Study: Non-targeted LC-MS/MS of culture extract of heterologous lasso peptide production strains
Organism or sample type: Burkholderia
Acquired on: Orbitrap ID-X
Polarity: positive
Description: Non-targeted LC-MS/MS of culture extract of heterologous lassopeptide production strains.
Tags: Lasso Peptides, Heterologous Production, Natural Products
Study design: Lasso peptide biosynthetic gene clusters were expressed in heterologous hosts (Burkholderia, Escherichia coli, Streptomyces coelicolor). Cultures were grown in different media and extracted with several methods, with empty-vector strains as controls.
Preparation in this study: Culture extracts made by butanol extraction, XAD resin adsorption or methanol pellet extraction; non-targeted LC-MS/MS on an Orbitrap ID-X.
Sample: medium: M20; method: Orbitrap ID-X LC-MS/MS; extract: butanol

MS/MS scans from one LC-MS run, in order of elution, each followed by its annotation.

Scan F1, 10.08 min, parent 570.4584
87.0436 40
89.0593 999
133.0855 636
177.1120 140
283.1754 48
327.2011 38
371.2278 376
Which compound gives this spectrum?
C29H64NO9+; most likely C29H60O9 as [M+NH4]+. No structure assigned. Class: Organooxygen compounds.
Assigned peaks: 89.0593 C4H9O2+; 133.0855 C6H13O3+; 177.1120 C8H17O4+; 283.1754 C12H27O7+; 371.2278 C16H35O9+
Candidates for C29H60O9 [M+NH4]+, with the chance of each: CCCCCCCCCCCC(C)OCCOCCOCCOCCOCCOCCOCCOCCO 26%; CCCCCCCCCCCCCOCCOCCOCCOCCOCCOCCOCCOCCO 14%; CCCCCCCCCCC(CC)OCCOCCOCCOCCOCCOCCOCCOCCO (in silico) 4%; CCCCCCC(CCCCCC)OCCOCCOCCOCCOCCOCCOCCOCCO (in silico) 3%; other 53%

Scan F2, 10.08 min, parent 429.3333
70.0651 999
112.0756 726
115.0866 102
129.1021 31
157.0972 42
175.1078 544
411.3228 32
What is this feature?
C23H45N2O5+; most likely C23H44N2O5 as [M+H]+. No structure assigned. Class: Carboxylic acids and derivatives.
Assigned peaks: 70.0651 C4H8N+; 112.0756 C6H10NO+; 115.0866 C5H11N2O+; 157.0972 C7H13N2O2+; 175.1078 C7H15N2O3+
Candidates for C23H44N2O5 [M+H]+, with the chance of each: CCCCCCCCCCCCCC(O)CC(=O)NC(CCCNC(C)=O)C(=O)O (in silico) 10%; CCCCCCCCCCCCCC(O)CC(=O)NCCCC(NC(C)=O)C(=O)O (in silico) 5%; other 85%

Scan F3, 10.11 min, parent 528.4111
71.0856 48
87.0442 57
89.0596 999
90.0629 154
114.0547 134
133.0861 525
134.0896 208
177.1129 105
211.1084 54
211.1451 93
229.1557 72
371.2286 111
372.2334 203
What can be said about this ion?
C26H58NO9+; most likely C26H54O9 as [M+NH4]+. No structure assigned. Class: Organooxygen compounds.
Assigned peaks: 71.0856 C5H11+; 87.0442 C4H7O2+; 89.0596 C4H9O2+; 133.0861 C6H13O3+; 177.1129 C8H17O4+; 371.2286 C16H35O9+
Candidates for C26H54O9 [M+NH4]+, with the chance of each: CCCCCCCCCCOCCOCCOCCOCCOCCOCCOCCOCCO 45%; CC(C)CCCCCCCOCCOCCOCCOCCOCCOCCOCCOCCO 5%; CCCCCCCCC(C)OCCOCCOCCOCCOCCOCCOCCOCCO (in silico) 3%; other 47%

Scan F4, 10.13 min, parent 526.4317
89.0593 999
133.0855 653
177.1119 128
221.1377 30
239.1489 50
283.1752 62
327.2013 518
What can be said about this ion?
C27H60NO8+; most likely C27H56O8 as [M+NH4]+. No structure assigned. Class: Organooxygen compounds.
Assigned peaks: 239.1489 C10H23O6+; 283.1752 C12H27O7+; 327.2013 C14H31O8+
Candidates for C27H56O8 [M+NH4]+, with the chance of each: CCCCCCCCCCCCCOCCOCCOCCOCCOCCOCCOCCO 19%; CCCCCCCCCCCC(C)OCCOCCOCCOCCOCCOCCOCCO (in silico) 10%; other 71%

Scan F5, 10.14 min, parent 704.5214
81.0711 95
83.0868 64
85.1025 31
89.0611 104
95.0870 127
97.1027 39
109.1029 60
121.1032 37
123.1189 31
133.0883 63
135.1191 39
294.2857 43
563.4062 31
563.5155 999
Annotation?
Composition C38H75NO8P+; not identified further. Class: Glycerophospholipids.
Assigned peaks: 563.5155 C33H72O4P+

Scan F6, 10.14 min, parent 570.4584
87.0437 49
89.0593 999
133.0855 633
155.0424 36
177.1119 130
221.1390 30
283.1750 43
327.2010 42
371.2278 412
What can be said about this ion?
C29H64NO9+; most likely C29H60O9 as [M+NH4]+. No structure assigned. Class: Organooxygen compounds.
Assigned peaks: 87.0437 C4H7O2+; 89.0593 C4H9O2+; 133.0855 C6H13O3+; 177.1119 C8H17O4+; 283.1750 C12H27O7+; 327.2010 C14H31O8+; 371.2278 C16H35O9+
Candidates for C29H60O9 [M+NH4]+, with the chance of each: CCCCCCCCCCCC(C)OCCOCCOCCOCCOCCOCCOCCOCCO 26%; CCCCCCCCCCCCCOCCOCCOCCOCCOCCOCCOCCOCCO 14%; CCCCCCCCCCC(CC)OCCOCCOCCOCCOCCOCCOCCOCCO (in silico) 4%; CCCCCCC(CCCCCC)OCCOCCOCCOCCOCCOCCOCCOCCO (in silico) 3%; other 53%

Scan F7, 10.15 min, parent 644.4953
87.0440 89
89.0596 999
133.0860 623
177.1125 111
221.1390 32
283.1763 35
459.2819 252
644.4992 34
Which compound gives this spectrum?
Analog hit: Polidocanol | CCCCCCCCCCCCOCCOCCOCCOCCOCCOCCOCCOCCOCCO | [M+NH4]+ | delta +44.0262 | +C2H4O. So [M+NH4]+ of C32H66O11. Treat the relationship as a lead only.
Assigned peaks: 87.0440 C4H7O2+; 89.0596 C4H9O2+; 133.0860 C6H13O3+; 177.1125 C8H17O4+; 221.1390 C10H21O5+; 283.1763 C12H27O7+; 459.2819 C20H43O11+; 644.4992 C32H70NO11+ (precursor)

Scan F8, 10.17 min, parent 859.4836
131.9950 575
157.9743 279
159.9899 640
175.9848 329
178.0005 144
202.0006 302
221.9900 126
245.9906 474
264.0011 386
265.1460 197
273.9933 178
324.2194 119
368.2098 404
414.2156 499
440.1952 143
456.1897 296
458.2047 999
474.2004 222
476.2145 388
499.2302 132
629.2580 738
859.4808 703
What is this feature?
Unassigned.

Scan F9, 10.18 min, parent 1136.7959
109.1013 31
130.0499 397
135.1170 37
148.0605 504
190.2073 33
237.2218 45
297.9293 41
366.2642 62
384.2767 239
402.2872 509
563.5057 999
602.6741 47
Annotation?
Unassigned.

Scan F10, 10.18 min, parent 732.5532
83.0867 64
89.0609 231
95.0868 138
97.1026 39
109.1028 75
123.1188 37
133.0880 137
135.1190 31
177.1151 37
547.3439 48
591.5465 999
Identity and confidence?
Not annotated.

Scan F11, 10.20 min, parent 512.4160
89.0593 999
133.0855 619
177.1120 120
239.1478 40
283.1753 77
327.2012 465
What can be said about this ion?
C26H58NO8+; most likely C26H54O8 as [M+NH4]+. No structure assigned. Class: Organooxygen compounds.
Assigned peaks: 89.0593 C4H9O2+; 133.0855 C6H13O3+; 177.1120 C8H17O4+; 283.1753 C12H27O7+; 327.2012 C14H31O8+
Candidates for C26H54O8 [M+NH4]+, with the chance of each: Dodecylheptaglycol, CCCCCCCCCCCCOCCOCCOCCOCCOCCOCCOCCO 30%; CCCCCCCCCCC(C)OCCOCCOCCOCCOCCOCCOCCO (in silico) 5%; other 65%

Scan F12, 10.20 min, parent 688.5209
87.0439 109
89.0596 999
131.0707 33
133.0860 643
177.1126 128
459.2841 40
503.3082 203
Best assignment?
C34H74NO12+; most likely C34H70O12 as [M+NH4]+. No structure assigned. Class: Organooxygen compounds.
Assigned peaks: 87.0439 C4H7O2+; 89.0596 C4H9O2+; 133.0860 C6H13O3+; 177.1126 C8H17O4+; 503.3082 C22H47O12+
Candidates for C34H70O12 [M+NH4]+, with the chance of each: CCCCCCCCCCCCOCCOCCOCCOCCOCCOCCOCCOCCOCCOCCOCCO 36%; CCCCCCCCCCC(C)OCCOCCOCCOCCOCCOCCOCCOCCOCCOCCOCCO (in silico) 4%; other 60%

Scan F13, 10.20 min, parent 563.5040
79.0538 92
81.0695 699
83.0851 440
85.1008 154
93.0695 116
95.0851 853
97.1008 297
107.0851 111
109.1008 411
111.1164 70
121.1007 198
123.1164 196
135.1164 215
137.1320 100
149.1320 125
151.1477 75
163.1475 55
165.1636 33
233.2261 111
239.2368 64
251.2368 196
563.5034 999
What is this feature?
Composition C36H67O4+; not identified further. Class: Glycerolipids.
Assigned peaks: 79.0538 C6H7+; 81.0695 C6H9+; 83.0851 C6H11+; 85.1008 C6H13+; 93.0695 C7H9+; 95.0851 C7H11+; 97.1008 C7H13+; 107.0851 C8H11+; 109.1008 C8H13+; 111.1164 C8H15+; 121.1007 C9H13+; 123.1164 C9H15+; 135.1164 C10H15+; 137.1320 C10H17+; 149.1320 C11H17+; 151.1477 C11H19+; 163.1475 C12H19+; 233.2261 C17H29+; 239.2368 C16H31O+; 251.2368 C17H31O+; 563.5034 C36H67O4+ (precursor)

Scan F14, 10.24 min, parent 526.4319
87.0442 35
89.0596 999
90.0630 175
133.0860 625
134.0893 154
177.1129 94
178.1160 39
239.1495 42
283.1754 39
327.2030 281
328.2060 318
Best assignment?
C27H60NO8+; most likely C27H56O8 as [M+NH4]+. No structure assigned. Class: Organooxygen compounds.
Assigned peaks: 239.1495 C10H23O6+; 327.2030 C14H31O8+
Candidates for C27H56O8 [M+NH4]+, with the chance of each: CCCCCCCCCCCCCOCCOCCOCCOCCOCCOCCOCCO 18%; CCCCCCCCCCCC(C)OCCOCCOCCOCCOCCOCCOCCO (in silico) 6%; other 76%

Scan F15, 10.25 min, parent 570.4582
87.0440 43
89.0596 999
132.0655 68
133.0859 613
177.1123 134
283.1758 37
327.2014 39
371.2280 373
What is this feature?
C29H64NO9+; most likely C29H60O9 as [M+NH4]+. No structure assigned. Class: Organooxygen compounds.
Assigned peaks: 87.0440 C4H7O2+; 89.0596 C4H9O2+; 133.0859 C6H13O3+; 177.1123 C8H17O4+; 371.2280 C16H35O9+
Candidates for C29H60O9 [M+NH4]+, with the chance of each: CCCCCCCCCCCC(C)OCCOCCOCCOCCOCCOCCOCCOCCO 26%; CCCCCCCCCCCCCOCCOCCOCCOCCOCCOCCOCCOCCO 14%; CCCCCCCCCCC(CC)OCCOCCOCCOCCOCCOCCOCCOCCO (in silico) 4%; CCCCCCC(CCCCCC)OCCOCCOCCOCCOCCOCCOCCOCCO (in silico) 3%; other 53%

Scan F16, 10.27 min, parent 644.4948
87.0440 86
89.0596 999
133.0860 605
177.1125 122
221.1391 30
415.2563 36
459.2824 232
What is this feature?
C32H70NO11+; most likely C32H66O11 as [M+NH4]+. No structure assigned. Class: Organooxygen compounds.
Assigned peaks: 87.0440 C4H7O2+; 89.0596 C4H9O2+; 133.0860 C6H13O3+; 177.1125 C8H17O4+; 459.2824 C20H43O11+
Candidates for C32H66O11 [M+NH4]+, with the chance of each: CCCCCCCCCCCCOCCOCCOCCOCCOCCOCCOCCOCCOCCOCCO 37%; CC(C)CC(C)CC(CC(C)C)OCCOCCOCCOCCOCCOCCOCCOCCOCCOCCO 6%; CCCCCCCCCCC(C)OCCOCCOCCOCCOCCOCCOCCOCCOCCOCCO (in silico) 4%; other 53%

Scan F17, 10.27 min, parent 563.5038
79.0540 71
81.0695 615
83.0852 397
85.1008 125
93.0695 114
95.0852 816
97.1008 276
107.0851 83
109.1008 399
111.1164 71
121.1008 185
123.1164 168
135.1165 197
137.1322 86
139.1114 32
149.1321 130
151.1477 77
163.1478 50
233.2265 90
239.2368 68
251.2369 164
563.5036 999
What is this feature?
Composition C36H67O4+; not identified further. Class: Glycerolipids.
Assigned peaks: 79.0540 C6H7+; 81.0695 C6H9+; 83.0852 C6H11+; 85.1008 C6H13+; 93.0695 C7H9+; 95.0852 C7H11+; 97.1008 C7H13+; 107.0851 C8H11+; 109.1008 C8H13+; 111.1164 C8H15+; 121.1008 C9H13+; 123.1164 C9H15+; 135.1165 C10H15+; 137.1322 C10H17+; 149.1321 C11H17+; 151.1477 C11H19+; 163.1478 C12H19+; 233.2265 C17H29+; 239.2368 C16H31O+; 251.2369 C17H31O+; 563.5036 C36H67O4+ (precursor)

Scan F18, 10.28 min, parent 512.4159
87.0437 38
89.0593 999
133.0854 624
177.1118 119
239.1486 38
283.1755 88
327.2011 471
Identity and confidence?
C26H58NO8+; most likely C26H54O8 as [M+NH4]+. No structure assigned. Class: Organooxygen compounds.
Assigned peaks: 89.0593 C4H9O2+; 133.0854 C6H13O3+; 177.1118 C8H17O4+; 283.1755 C12H27O7+; 327.2011 C14H31O8+
Candidates for C26H54O8 [M+NH4]+, with the chance of each: Dodecylheptaglycol, CCCCCCCCCCCCOCCOCCOCCOCCOCCOCCOCCO 30%; CCCCCCCCCCC(C)OCCOCCOCCOCCOCCOCCOCCO (in silico) 5%; other 65%

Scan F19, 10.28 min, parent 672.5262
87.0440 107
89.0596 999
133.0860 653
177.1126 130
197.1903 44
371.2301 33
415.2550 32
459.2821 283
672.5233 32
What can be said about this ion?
C34H74NO11+; most likely C34H70O11 as [M+NH4]+. No structure assigned. Class: Organooxygen compounds.
Assigned peaks: 87.0440 C4H7O2+; 89.0596 C4H9O2+; 133.0860 C6H13O3+; 177.1126 C8H17O4+; 197.1903 C13H25O+; 459.2821 C20H43O11+; 672.5233 C34H74NO11+ (precursor)
Candidates for C34H70O11 [M+NH4]+, with the chance of each: CCCCCCCCCCCCCCOCCOCCOCCOCCOCCOCCOCCOCCOCCOCCO 28%; CCCCCCCCCCCCC(C)OCCOCCOCCOCCOCCOCCOCCOCCOCCOCCO (in silico) 5%; other 67%

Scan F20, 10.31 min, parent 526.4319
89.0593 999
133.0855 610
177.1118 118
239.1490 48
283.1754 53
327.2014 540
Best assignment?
C27H60NO8+; most likely C27H56O8 as [M+NH4]+. No structure assigned. Class: Organooxygen compounds.
Assigned peaks: 239.1490 C10H23O6+; 283.1754 C12H27O7+; 327.2014 C14H31O8+
Candidates for C27H56O8 [M+NH4]+, with the chance of each: CCCCCCCCCCCCCOCCOCCOCCOCCOCCOCCOCCO 19%; CCCCCCCCCCCC(C)OCCOCCOCCOCCOCCOCCOCCO (in silico) 10%; other 71%

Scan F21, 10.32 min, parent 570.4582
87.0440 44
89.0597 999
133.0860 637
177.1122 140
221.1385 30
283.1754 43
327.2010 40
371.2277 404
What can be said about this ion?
C29H64NO9+; most likely C29H60O9 as [M+NH4]+. No structure assigned. Class: Organooxygen compounds.
Assigned peaks: 87.0440 C4H7O2+; 89.0597 C4H9O2+; 133.0860 C6H13O3+; 177.1122 C8H17O4+; 283.1754 C12H27O7+; 371.2277 C16H35O9+
Candidates for C29H60O9 [M+NH4]+, with the chance of each: CCCCCCCCCCCC(C)OCCOCCOCCOCCOCCOCCOCCOCCO 26%; CCCCCCCCCCCCCOCCOCCOCCOCCOCCOCCOCCOCCO 14%; CCCCCCCCCCC(CC)OCCOCCOCCOCCOCCOCCOCCOCCO (in silico) 4%; CCCCCCC(CCCCCC)OCCOCCOCCOCCOCCOCCOCCOCCO (in silico) 3%; other 53%

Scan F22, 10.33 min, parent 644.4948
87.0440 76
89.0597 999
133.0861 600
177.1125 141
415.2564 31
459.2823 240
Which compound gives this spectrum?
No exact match. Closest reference: Polidocanol, CCCCCCCCCCCCOCCOCCOCCOCCOCCOCCOCCOCCOCCO ([M+NH4]+ 600.4681), shifted by +44.0262 (+C2H4O). So [M+NH4]+ of C32H66O11. The formula is firmer than the structure.
Assigned peaks: 87.0440 C4H7O2+; 89.0597 C4H9O2+; 133.0861 C6H13O3+; 177.1125 C8H17O4+; 459.2823 C20H43O11+

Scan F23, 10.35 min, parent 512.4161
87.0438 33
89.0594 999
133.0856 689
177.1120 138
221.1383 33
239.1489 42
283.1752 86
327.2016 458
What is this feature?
C26H58NO8+; most likely C26H54O8 as [M+NH4]+. No structure assigned. Class: Organooxygen compounds.
Assigned peaks: 89.0594 C4H9O2+; 133.0856 C6H13O3+; 177.1120 C8H17O4+; 239.1489 C10H23O6+; 283.1752 C12H27O7+; 327.2016 C14H31O8+
Candidates for C26H54O8 [M+NH4]+, with the chance of each: Dodecylheptaglycol, CCCCCCCCCCCCOCCOCCOCCOCCOCCOCCOCCO 30%; CCCCCCCCCCC(C)OCCOCCOCCOCCOCCOCCOCCO (in silico) 5%; other 65%

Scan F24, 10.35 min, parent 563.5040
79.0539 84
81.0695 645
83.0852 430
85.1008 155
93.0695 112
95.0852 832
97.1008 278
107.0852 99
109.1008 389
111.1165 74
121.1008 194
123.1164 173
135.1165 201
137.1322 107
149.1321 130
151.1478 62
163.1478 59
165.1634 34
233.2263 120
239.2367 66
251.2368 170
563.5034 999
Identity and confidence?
Composition C36H67O4+; not identified further. Class: Glycerolipids.
Assigned peaks: 79.0539 C6H7+; 81.0695 C6H9+; 83.0852 C6H11+; 85.1008 C6H13+; 93.0695 C7H9+; 95.0852 C7H11+; 97.1008 C7H13+; 107.0852 C8H11+; 109.1008 C8H13+; 111.1165 C8H15+; 121.1008 C9H13+; 123.1164 C9H15+; 135.1165 C10H15+; 137.1322 C10H17+; 149.1321 C11H17+; 151.1478 C11H19+; 163.1478 C12H19+; 165.1634 C12H21+; 233.2263 C17H29+; 239.2367 C16H31O+; 251.2368 C17H31O+; 563.5034 C36H67O4+ (precursor)

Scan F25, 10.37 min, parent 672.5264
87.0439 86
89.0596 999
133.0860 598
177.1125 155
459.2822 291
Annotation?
C34H74NO11+; most likely C34H70O11 as [M+NH4]+. No structure assigned. Class: Organooxygen compounds.
Assigned peaks: 87.0439 C4H7O2+; 89.0596 C4H9O2+; 133.0860 C6H13O3+; 177.1125 C8H17O4+; 459.2822 C20H43O11+
Candidates for C34H70O11 [M+NH4]+, with the chance of each: CCCCCCCCCCCCCCOCCOCCOCCOCCOCCOCCOCCOCCOCCOCCO 28%; CCCCCCCCCCCCC(C)OCCOCCOCCOCCOCCOCCOCCOCCOCCOCCO (in silico) 5%; other 67%
